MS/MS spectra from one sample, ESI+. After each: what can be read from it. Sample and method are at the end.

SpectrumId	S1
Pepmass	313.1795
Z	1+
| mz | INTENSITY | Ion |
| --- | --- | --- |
| 313.1796 | 100 | C20H25O3+ (precursor) |
| 295.1694 | 39 | C20H23O2+ (loss of H2O) |
| 149.0596 | 24 | C9H9O2+ |
| 81.0700 | 21 | C6H9+ |
| 93.0699 | 17 | C7H9+ |
| 109.0649 | 16 | C7H9O+ |
| 183.1169 | 16 | C14H15+ |
| 117.0698 | 16 | C9H9+ |
| 143.0857 | 15 | C11H11+ |
| 211.1114 | 14 | C15H15O+ |
$$$$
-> Ion formula C20H25O3+; adduct and structure open. RT = 4.1 min

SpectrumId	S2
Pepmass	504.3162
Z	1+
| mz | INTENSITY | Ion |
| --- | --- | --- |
| 193.1586 | 100 | C13H21O+ |
| 324.2530 | 58 | C19H34NO3+ |
| 57.0703 | 56 | C4H9+ |
| 145.1010 | 55 | C11H13+ |
| 306.2425 | 50 | C19H32NO2+ |
| 127.1117 | 43 | C8H15O+ |
| 288.2320 | 31 |  |
| 233.1899 | 23 | C16H25O+ |
| 289.2160 | 20 |  |
| 85.0285 | 20 | C4H5O2+ |
$$$$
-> C25H46NO9+; most likely C25H45NO9 as [M+H]+. No structure assigned. RT = 4.0 min

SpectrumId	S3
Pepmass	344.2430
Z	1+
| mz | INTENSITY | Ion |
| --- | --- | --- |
| 216.1231 | 100 | C10H18NO4+ |
| 198.1122 | 26 | C10H16NO3+ |
| 95.0856 | 19 | C7H11+ |
| 170.1176 | 19 | C9H16NO2+ |
| 152.1071 | 14 | C9H14NO+ |
| 186.1490 | 10 | C10H20NO2+ |
| 81.0700 | 10 | C6H9+ |
| 257.0555 | 8 |  |
| 229.0613 | 6 |  |
| 93.0699 | 6 | C7H9+ |
$$$$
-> C18H34NO5+; most likely C18H33NO5 as [M+H]+. No structure assigned. RT = 4.1 min

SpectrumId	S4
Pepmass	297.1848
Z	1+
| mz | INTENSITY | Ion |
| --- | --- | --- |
| 297.1848 | 100 | C20H25O2+ (precursor) |
| 279.1740 | 27 | C20H23O+ (loss of H2O) |
| 183.1167 | 17 | C14H15+ |
| 169.1011 | 16 | C13H13+ |
| 195.1169 | 15 | C15H15+ |
| 237.1641 | 15 | C18H21+ (loss of C2H4O2) |
| 155.0854 | 14 | C12H11+ |
| 261.1642 | 13 | C20H21+ (loss of 2 H2O) |
| 181.1013 | 12 | C14H13+ |
| 251.1787 | 11 | C19H23+ (loss of CH2O2) |
$$$$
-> Ion formula C20H25O2+; adduct and structure open. RT = 4.0 min

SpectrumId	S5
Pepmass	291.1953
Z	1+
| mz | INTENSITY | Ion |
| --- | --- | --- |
| 291.1952 | 100 | C18H27O3+ (precursor) |
| 273.1847 | 85 | C18H25O2+ (loss of H2O) |
| 81.0700 | 45 | C6H9+ |
| 97.0648 | 44 | C6H9O+ |
| 175.1116 | 38 | C12H15O+ |
| 93.0699 | 33 | C7H9+ |
| 119.0855 | 33 | C9H11+ |
| 91.0542 | 31 | C7H7+ |
| 95.0855 | 30 | C7H11+ |
| 69.0702 | 30 |  |
$$$$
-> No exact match. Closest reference: 8-[3-oxo-2-[(E)-pent-2-enyl]cyclopenten-1-yl]octanoic acid, CCC=CCC1=C(CCCCCCCC(=O)O)CCC1=O ([M+H]+ 293.2111), shifted by -2.0157 (-H2). 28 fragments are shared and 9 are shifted. Likely C18H26O3, observed as [M+H]+. Reads as two fewer hydrogens (one more ring or double bond). The link is tentative. RT = 4.1 min

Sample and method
Source given for the study: environmental samples
Acquired on: Q Exactive
Run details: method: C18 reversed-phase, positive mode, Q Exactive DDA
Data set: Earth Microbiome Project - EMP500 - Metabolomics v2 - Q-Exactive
